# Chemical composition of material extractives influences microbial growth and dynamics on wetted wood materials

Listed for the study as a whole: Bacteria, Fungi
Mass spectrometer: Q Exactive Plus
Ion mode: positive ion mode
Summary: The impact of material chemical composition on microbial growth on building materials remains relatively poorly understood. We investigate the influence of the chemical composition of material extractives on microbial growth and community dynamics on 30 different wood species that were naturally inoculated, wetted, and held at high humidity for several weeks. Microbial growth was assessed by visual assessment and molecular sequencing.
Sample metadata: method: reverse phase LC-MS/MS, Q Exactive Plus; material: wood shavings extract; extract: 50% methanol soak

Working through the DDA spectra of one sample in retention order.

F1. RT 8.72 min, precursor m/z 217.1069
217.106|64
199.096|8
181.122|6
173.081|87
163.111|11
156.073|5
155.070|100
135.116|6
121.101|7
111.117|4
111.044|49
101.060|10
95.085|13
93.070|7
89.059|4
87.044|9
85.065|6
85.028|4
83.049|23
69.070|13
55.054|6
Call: The ion is C10H17O5+. Confidence 0.99.
Fragment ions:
  55.054 C4H7+
  69.070 C5H9+
  83.049 C5H7O+
  85.028 C4H5O2+
  85.065 C5H9O+
  87.044 C4H7O2+
  89.059 C4H9O2+
  93.070 C7H9+
  95.085 C7H11+
  101.060 C5H9O2+
  111.044 C6H7O2+
  111.117 C8H15+
  121.101 C9H13+ (loss of CH4O5)
  155.070 C8H11O3+ (loss of C2H6O2)
  173.081 C8H13O4+ (loss of C2H4O)
  199.096 C10H15O4+ (loss of H2O)
  217.106 C10H17O5+ (precursor)

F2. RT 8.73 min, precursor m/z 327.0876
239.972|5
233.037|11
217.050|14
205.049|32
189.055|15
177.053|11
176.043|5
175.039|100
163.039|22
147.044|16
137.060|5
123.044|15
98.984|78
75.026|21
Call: The ion is C18H15O6+. Confidence 1.00.
Fragment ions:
  123.044 C7H7O2+
  137.060 C8H9O2+
  147.044 C9H7O2+
  163.039 C9H7O3+
  175.039 C10H7O3+
  177.053 C10H9O3+
  189.055 C11H9O3+
  205.049 C11H9O4+
  217.050 C12H9O4+

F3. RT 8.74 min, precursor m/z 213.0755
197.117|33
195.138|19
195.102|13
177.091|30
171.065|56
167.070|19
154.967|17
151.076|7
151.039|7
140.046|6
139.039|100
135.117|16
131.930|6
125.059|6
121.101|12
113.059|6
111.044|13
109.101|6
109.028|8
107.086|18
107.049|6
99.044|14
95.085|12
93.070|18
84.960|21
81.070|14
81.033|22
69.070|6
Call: The ion is C10H13O5+. Confidence 0.99.
Fragment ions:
  69.070 C5H9+
  81.033 C5H5O+
  81.070 C6H9+
  93.070 C7H9+
  95.085 C7H11+
  99.044 C5H7O2+
  107.049 C7H7O+
  107.086 C8H11+
  109.028 C6H5O2+
  111.044 C6H7O2+
  113.059 C6H9O2+
  125.059 C7H9O2+ (loss of C3H4O3)
  139.039 C7H7O3+ (loss of C3H6O2)
  151.039 C8H7O3+ (loss of C2H6O2)
  151.076 C9H11O2+ (loss of CH2O3)
  167.070 C9H11O3+ (loss of CH2O2)
  171.065 C8H11O4+ (loss of C2H2O)

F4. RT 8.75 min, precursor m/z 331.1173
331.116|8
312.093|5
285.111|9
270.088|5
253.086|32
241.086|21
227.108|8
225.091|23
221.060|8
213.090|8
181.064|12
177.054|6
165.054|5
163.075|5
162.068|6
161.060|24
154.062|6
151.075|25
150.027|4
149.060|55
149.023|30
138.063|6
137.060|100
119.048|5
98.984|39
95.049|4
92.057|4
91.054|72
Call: Likely formula C18H18O6 ([M+H]+, ion C18H19O6+). Confidence 0.88.
Fragment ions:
  91.054 C7H7+
  95.049 C6H7O+
  119.048 C8H7O+
  137.060 C8H9O2+
  149.023 C8H5O3+
  149.060 C9H9O2+
  151.075 C9H11O2+
  161.060 C10H9O2+
  163.075 C10H11O2+
  165.054 C9H9O3+
  177.054 C10H9O3+
  181.064 C13H9O+
  213.090 C14H13O2+
  221.060 C15H9O2+
  225.091 C15H13O2+
  227.108 C15H15O2+
  241.086 C15H13O3+ (loss of C3H6O3)
  253.086 C16H13O3+ (loss of C2H6O3)
  285.111 C17H17O4+ (loss of CH2O2)
  331.116 C18H19O6+ (precursor)

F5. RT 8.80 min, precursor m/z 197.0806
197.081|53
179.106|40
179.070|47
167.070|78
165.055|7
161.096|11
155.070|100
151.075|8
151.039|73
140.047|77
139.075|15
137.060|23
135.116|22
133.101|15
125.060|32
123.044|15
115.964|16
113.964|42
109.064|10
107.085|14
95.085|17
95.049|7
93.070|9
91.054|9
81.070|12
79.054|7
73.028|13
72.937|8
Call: The ion is C10H13O4+. Confidence 1.00.
Fragment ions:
  73.028 C3H5O2+
  79.054 C6H7+
  81.070 C6H9+
  91.054 C7H7+
  93.070 C7H9+
  95.049 C6H7O+
  95.085 C7H11+
  107.085 C8H11+ (loss of C2H2O4)
  109.064 C7H9O+ (loss of C3H4O3)
  123.044 C7H7O2+ (loss of C3H6O2)
  125.060 C7H9O2+ (loss of C3H4O2)
  137.060 C8H9O2+ (loss of C2H4O2)
  139.075 C8H11O2+ (loss of C2H2O2)
  151.039 C8H7O3+ (loss of C2H6O)
  151.075 C9H11O2+ (loss of CH2O2)
  155.070 C8H11O3+ (loss of C2H2O)
  165.055 C9H9O3+ (loss of CH4O)
  167.070 C9H11O3+ (loss of CH2O)
  179.070 C10H11O3+ (loss of H2O)
  197.081 C10H13O4+ (precursor)

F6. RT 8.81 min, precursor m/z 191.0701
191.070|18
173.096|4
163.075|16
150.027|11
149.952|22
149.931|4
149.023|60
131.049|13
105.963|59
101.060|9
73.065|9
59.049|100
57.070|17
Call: The ion is C11H11O3+. Confidence 0.97.
Ranked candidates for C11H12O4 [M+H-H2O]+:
  Methyl ferulate, COC(=O)C=Cc1ccc(O)c(OC)c1, p=0.13
  not listed, p=0.87
Fragment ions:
  59.049 C3H7O+
  131.049 C9H7O+ (loss of C2H4O2)
  149.023 C8H5O3+ (loss of C3H6)
  163.075 C10H11O2+ (loss of CO)
  191.070 C11H11O3+ (precursor)

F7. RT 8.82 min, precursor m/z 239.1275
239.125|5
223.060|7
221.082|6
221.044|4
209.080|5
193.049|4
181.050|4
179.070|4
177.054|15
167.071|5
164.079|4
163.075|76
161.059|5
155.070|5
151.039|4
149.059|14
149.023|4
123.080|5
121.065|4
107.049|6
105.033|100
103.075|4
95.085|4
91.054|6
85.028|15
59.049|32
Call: Likely formula C13H18O4 ([M+H]+, ion C13H19O4+). Confidence 0.94.
Ranked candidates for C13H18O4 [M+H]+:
  2-[2-(2-methoxyethoxy)ethoxy]-1-phenylethanone, COCCOCCOCC(=O)c1ccccc1, p=0.14
  1-(2-hydroxypropoxy)propan-2-yl benzoate, CC(O)COCC(C)OC(=O)c1ccccc1, p=0.09
  not listed, p=0.77
Fragment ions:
  59.049 C3H7O+
  85.028 C4H5O2+
  91.054 C7H7+
  95.085 C7H11+
  103.075 C5H11O2+
  105.033 C7H5O+
  107.049 C7H7O+
  121.065 C8H9O+
  123.080 C8H11O+
  149.059 C9H9O2+ (loss of C4H10O2)
  151.039 C8H7O3+ (loss of C5H12O)
  155.070 C8H11O3+ (loss of C5H8O)
  161.059 C10H9O2+ (loss of C3H10O2)
  163.075 C10H11O2+ (loss of C3H8O2)
  167.071 C9H11O3+ (loss of C4H8O)
  177.054 C10H9O3+ (loss of C3H10O)
  179.070 C10H11O3+ (loss of C3H8O)
  181.050 C9H9O4+ (loss of C4H10)
  209.080 C11H13O4+ (loss of C2H6)
  239.125 C13H19O4+ (precursor)

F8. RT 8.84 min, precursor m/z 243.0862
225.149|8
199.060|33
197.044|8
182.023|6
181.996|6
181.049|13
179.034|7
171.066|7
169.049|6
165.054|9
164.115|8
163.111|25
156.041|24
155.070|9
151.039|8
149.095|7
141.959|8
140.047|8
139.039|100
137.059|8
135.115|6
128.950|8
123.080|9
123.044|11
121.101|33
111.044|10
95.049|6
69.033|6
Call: Likely formula C11H14O6 ([M+H]+, ion C11H15O6+). Confidence 0.95.
Fragment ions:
  69.033 C4H5O+
  95.049 C6H7O+
  111.044 C6H7O2+
  121.101 C9H13+
  123.044 C7H7O2+
  123.080 C8H11O+
  137.059 C8H9O2+
  139.039 C7H7O3+
  151.039 C8H7O3+ (loss of C3H8O3)
  155.070 C8H11O3+ (loss of C3H4O3)
  165.054 C9H9O3+ (loss of C2H6O3)
  169.049 C8H9O4+ (loss of C3H6O2)
  171.066 C8H11O4+ (loss of C3H4O2)
  179.034 C9H7O4+ (loss of C2H8O2)
  181.049 C9H9O4+ (loss of C2H6O2)
  197.044 C9H9O5+ (loss of C2H6O)
  199.060 C9H11O5+ (loss of C2H4O)

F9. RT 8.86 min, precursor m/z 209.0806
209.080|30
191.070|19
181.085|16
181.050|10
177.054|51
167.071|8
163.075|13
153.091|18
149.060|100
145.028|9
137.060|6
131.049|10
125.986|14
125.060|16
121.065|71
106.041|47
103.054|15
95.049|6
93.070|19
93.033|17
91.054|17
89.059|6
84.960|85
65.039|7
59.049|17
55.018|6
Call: The ion is C11H13O4+. Confidence 1.00.
Ranked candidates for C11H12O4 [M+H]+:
  Sinapaldehyde, COc1cc(C=CC=O)cc(OC)c1O, p=0.19
  Methyl ferulate, COC(=O)C=Cc1ccc(O)c(OC)c1, p=0.06
  not listed, p=0.75
Fragment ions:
  55.018 C3H3O+
  59.049 C3H7O+
  65.039 C5H5+
  89.059 C4H9O2+
  91.054 C7H7+
  93.033 C6H5O+
  93.070 C7H9+
  95.049 C6H7O+
  103.054 C8H7+
  121.065 C8H9O+ (loss of C3H4O3)
  125.060 C7H9O2+ (loss of C4H4O2)
  131.049 C9H7O+ (loss of C2H6O3)
  137.060 C8H9O2+ (loss of C3H4O2)
  145.028 C9H5O2+ (loss of C2H8O2)
  149.060 C9H9O2+ (loss of C2H4O2)
  153.091 C9H13O2+ (loss of C2O2)
  163.075 C10H11O2+ (loss of CH2O2)
  167.071 C9H11O3+ (loss of C2H2O)
  177.054 C10H9O3+ (loss of CH4O)
  181.050 C9H9O4+ (loss of C2H4)
  181.085 C10H13O3+ (loss of CO)
  191.070 C11H11O3+ (loss of H2O)
  209.080 C11H13O4+ (precursor)

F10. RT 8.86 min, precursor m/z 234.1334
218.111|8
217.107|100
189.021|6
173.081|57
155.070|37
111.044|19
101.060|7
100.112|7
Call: The ion is C10H20NO5+. Confidence 1.00.
Fragment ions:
  101.060 C5H9O2+
  111.044 C6H7O2+
  155.070 C8H11O3+ (loss of C2H9NO2)
  173.081 C8H13O4+ (loss of C2H7NO)
  217.107 C10H17O5+ (loss of NH3)

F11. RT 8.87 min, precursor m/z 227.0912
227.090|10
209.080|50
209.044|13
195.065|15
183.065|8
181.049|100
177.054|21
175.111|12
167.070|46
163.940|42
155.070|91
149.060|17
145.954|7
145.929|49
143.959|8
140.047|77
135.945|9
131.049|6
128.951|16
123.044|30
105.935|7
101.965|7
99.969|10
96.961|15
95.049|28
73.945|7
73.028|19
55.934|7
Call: The ion is C11H15O5+. Class: Organooxygen compounds. Confidence 1.00.
Fragment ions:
  73.028 C3H5O2+
  95.049 C6H7O+
  123.044 C7H7O2+
  131.049 C9H7O+ (loss of C2H8O4)
  149.060 C9H9O2+ (loss of C2H6O3)
  155.070 C8H11O3+ (loss of C3H4O2)
  167.070 C9H11O3+ (loss of C2H4O2)
  177.054 C10H9O3+ (loss of CH6O2)
  181.049 C9H9O4+ (loss of C2H6O)
  183.065 C9H11O4+ (loss of C2H4O)
  195.065 C10H11O4+ (loss of CH4O)
  209.080 C11H13O4+ (loss of H2O)
  227.090 C11H15O5+ (precursor)

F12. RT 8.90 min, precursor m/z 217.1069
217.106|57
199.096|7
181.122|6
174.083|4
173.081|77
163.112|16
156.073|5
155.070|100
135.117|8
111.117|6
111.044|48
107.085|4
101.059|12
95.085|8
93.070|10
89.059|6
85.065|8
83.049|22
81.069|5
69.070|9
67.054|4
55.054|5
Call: The ion is C10H17O5+. Confidence 0.99.
Fragment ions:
  55.054 C4H7+
  67.054 C5H7+
  69.070 C5H9+
  81.069 C6H9+
  83.049 C5H7O+
  85.065 C5H9O+
  89.059 C4H9O2+
  93.070 C7H9+
  95.085 C7H11+
  101.059 C5H9O2+
  107.085 C8H11+
  111.044 C6H7O2+
  111.117 C8H15+
  155.070 C8H11O3+ (loss of C2H6O2)
  173.081 C8H13O4+ (loss of C2H4O)
  199.096 C10H15O4+ (loss of H2O)
  217.106 C10H17O5+ (precursor)

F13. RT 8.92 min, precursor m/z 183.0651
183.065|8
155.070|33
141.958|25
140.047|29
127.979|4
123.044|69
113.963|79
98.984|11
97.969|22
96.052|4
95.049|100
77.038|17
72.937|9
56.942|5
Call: Likely formula C9H10O4 ([M+H]+, ion C9H11O4+). Confidence 0.99.
Ranked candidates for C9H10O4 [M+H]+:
  Syringaldehyde, COc1cc(C=O)cc(OC)c1O, p=0.32
  not listed, p=0.68
Fragment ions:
  77.038 C6H5+
  95.049 C6H7O+ (loss of C3H4O3)
  123.044 C7H7O2+ (loss of C2H4O2)
  155.070 C8H11O3+ (loss of CO)
  183.065 C9H11O4+ (precursor)

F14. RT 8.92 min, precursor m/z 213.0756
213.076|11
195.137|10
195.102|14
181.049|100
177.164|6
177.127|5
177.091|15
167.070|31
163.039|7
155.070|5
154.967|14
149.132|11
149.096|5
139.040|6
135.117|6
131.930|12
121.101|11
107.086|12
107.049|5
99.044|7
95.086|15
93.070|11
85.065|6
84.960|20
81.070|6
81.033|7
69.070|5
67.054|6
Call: The ion is C10H13O5+. Confidence 0.99.
Ranked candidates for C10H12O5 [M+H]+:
  Methyl syringate, COC(=O)c1cc(OC)c(O)c(OC)c1, p=0.22
  methyl 2,4-dihydroxy-3-methoxy-6-methylbenzoate, COC(=O)c1c(C)cc(O)c(OC)c1O, p=0.03
  not listed, p=0.75
Fragment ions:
  67.054 C5H7+
  69.070 C5H9+
  81.033 C5H5O+
  81.070 C6H9+
  85.065 C5H9O+
  93.070 C7H9+
  95.086 C7H11+
  99.044 C5H7O2+
  107.049 C7H7O+
  107.086 C8H11+
  139.040 C7H7O3+ (loss of C3H6O2)
  155.070 C8H11O3+ (loss of C2H2O2)
  163.039 C9H7O3+ (loss of CH6O2)
  167.070 C9H11O3+ (loss of CH2O2)
  181.049 C9H9O4+ (loss of CH4O)
  213.076 C10H13O5+ (precursor)

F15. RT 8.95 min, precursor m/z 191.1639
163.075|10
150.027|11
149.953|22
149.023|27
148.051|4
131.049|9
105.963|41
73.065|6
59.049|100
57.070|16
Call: Likely formula C10H22O3 ([M+H]+, ion C10H23O3+). Class: Organooxygen compounds. Confidence 0.92.
Ranked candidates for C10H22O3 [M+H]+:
  1-(1-butoxypropan-2-yloxy)propan-2-ol, CCCCOCC(C)OCC(C)O, p=0.20
  2-(2-butoxypropoxy)propan-1-ol, CCCCOC(C)COC(C)CO, p=0.04
  not listed, p=0.76
Fragment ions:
  57.070 C4H9+
  59.049 C3H7O+
  73.065 C4H9O+

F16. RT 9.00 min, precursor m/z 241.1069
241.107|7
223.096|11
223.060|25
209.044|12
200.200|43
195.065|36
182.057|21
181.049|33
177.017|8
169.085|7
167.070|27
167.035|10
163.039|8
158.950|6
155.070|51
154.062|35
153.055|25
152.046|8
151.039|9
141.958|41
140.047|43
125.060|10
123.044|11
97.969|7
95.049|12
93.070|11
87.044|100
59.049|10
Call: Likely formula C12H16O5 ([M+H]+, ion C12H17O5+). Confidence 0.96.
Fragment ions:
  59.049 C3H7O+
  87.044 C4H7O2+
  93.070 C7H9+
  95.049 C6H7O+
  123.044 C7H7O2+
  125.060 C7H9O2+
  151.039 C8H7O3+ (loss of C4H10O2)
  153.055 C8H9O3+ (loss of C4H8O2)
  155.070 C8H11O3+ (loss of C4H6O2)
  163.039 C9H7O3+ (loss of C3H10O2)
  167.035 C8H7O4+ (loss of C4H10O)
  167.070 C9H11O3+ (loss of C3H6O2)
  169.085 C9H13O3+ (loss of C3H4O2)
  181.049 C9H9O4+ (loss of C3H8O)
  195.065 C10H11O4+ (loss of C2H6O)
  223.096 C12H15O4+ (loss of H2O)
  241.107 C12H17O5+ (precursor)

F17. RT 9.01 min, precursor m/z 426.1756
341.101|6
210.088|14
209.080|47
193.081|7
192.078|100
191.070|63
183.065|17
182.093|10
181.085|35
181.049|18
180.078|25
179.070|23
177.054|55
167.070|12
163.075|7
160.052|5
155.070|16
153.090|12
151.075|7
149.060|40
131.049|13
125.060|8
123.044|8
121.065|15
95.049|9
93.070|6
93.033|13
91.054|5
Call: Likely formula C20H24O9 ([M+NH4]+, ion C20H28NO9+). Confidence 1.00.
Ranked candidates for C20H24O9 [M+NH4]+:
  COc1cc(C(O)C(CO)Oc2c(OC)cc(C=O)cc2OC)cc(OC)c1O (in silico), p=0.17
  not listed, p=0.83
Fragment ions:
  91.054 C7H7+
  93.033 C6H5O+
  93.070 C7H9+
  95.049 C6H7O+
  121.065 C8H9O+
  123.044 C7H7O2+
  125.060 C7H9O2+
  131.049 C9H7O+
  149.060 C9H9O2+
  151.075 C9H11O2+
  153.090 C9H13O2+
  155.070 C8H11O3+
  163.075 C10H11O2+
  167.070 C9H11O3+
  177.054 C10H9O3+
  179.070 C10H11O3+
  181.049 C9H9O4+
  181.085 C10H13O3+
  183.065 C9H11O4+
  191.070 C11H11O3+
  209.080 C11H13O4+
  341.101 C19H17O6+ (loss of CH11NO3)

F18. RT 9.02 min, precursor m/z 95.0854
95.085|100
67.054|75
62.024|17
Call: The ion is C7H11+. Confidence 0.96.
Fragment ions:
  67.054 C5H7+ (loss of C2H4)
  95.085 C7H11+ (precursor)

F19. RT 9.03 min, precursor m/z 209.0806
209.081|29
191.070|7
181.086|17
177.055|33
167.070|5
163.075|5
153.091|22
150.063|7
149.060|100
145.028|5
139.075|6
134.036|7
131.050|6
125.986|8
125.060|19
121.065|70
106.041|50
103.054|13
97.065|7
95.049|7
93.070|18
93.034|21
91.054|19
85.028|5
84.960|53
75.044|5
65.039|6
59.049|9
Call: The ion is C11H13O4+. Confidence 1.00. Co-elutes with F17, which gives this ion as a fragment: possibly formed in the source.
Fragment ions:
  59.049 C3H7O+
  65.039 C5H5+
  75.044 C3H7O2+
  85.028 C4H5O2+
  91.054 C7H7+
  93.034 C6H5O+
  93.070 C7H9+
  95.049 C6H7O+
  97.065 C6H9O+
  103.054 C8H7+
  121.065 C8H9O+ (loss of C3H4O3)
  125.060 C7H9O2+ (loss of C4H4O2)
  131.050 C9H7O+ (loss of C2H6O3)
  139.075 C8H11O2+ (loss of C3H2O2)
  145.028 C9H5O2+ (loss of C2H8O2)
  149.060 C9H9O2+ (loss of C2H4O2)
  153.091 C9H13O2+ (loss of C2O2)
  163.075 C10H11O2+ (loss of CH2O2)
  167.070 C9H11O3+ (loss of C2H2O)
  177.055 C10H9O3+ (loss of CH4O)
  181.086 C10H13O3+ (loss of CO)
  191.070 C11H11O3+ (loss of H2O)
  209.081 C11H13O4+ (precursor)

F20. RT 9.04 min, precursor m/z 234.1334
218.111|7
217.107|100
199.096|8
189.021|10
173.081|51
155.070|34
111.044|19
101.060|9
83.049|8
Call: The ion is C10H20NO5+. Confidence 1.00.
Fragment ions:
  83.049 C5H7O+
  101.060 C5H9O2+
  111.044 C6H7O2+
  155.070 C8H11O3+ (loss of C2H9NO2)
  173.081 C8H13O4+ (loss of C2H7NO)
  199.096 C10H15O4+ (loss of H2O + NH3)
  217.107 C10H17O5+ (loss of NH3)

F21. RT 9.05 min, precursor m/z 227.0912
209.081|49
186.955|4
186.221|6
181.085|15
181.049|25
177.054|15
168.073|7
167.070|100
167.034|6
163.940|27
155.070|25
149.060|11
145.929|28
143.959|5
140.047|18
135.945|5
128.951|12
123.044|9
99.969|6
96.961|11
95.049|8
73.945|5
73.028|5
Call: Likely formula C11H14O5 ([M+H]+, ion C11H15O5+). Confidence 1.00.
Fragment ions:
  73.028 C3H5O2+
  95.049 C6H7O+
  123.044 C7H7O2+
  149.060 C9H9O2+ (loss of C2H6O3)
  155.070 C8H11O3+ (loss of C3H4O2)
  167.034 C8H7O4+ (loss of C3H8O)
  167.070 C9H11O3+ (loss of C2H4O2)
  177.054 C10H9O3+ (loss of CH6O2)
  181.049 C9H9O4+ (loss of C2H6O)
  181.085 C10H13O3+ (loss of CH2O2)
  209.081 C11H13O4+ (loss of H2O)

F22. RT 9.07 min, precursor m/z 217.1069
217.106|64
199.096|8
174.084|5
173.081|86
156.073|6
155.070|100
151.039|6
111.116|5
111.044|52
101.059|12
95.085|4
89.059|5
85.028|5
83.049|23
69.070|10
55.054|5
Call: The ion is C10H17O5+. Confidence 0.99.
Fragment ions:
  55.054 C4H7+
  69.070 C5H9+
  83.049 C5H7O+
  85.028 C4H5O2+
  89.059 C4H9O2+
  95.085 C7H11+
  101.059 C5H9O2+
  111.044 C6H7O2+
  111.116 C8H15+
  151.039 C8H7O3+ (loss of C2H10O2)
  155.070 C8H11O3+ (loss of C2H6O2)
  173.081 C8H13O4+ (loss of C2H4O)
  199.096 C10H15O4+ (loss of H2O)
  217.106 C10H17O5+ (precursor)
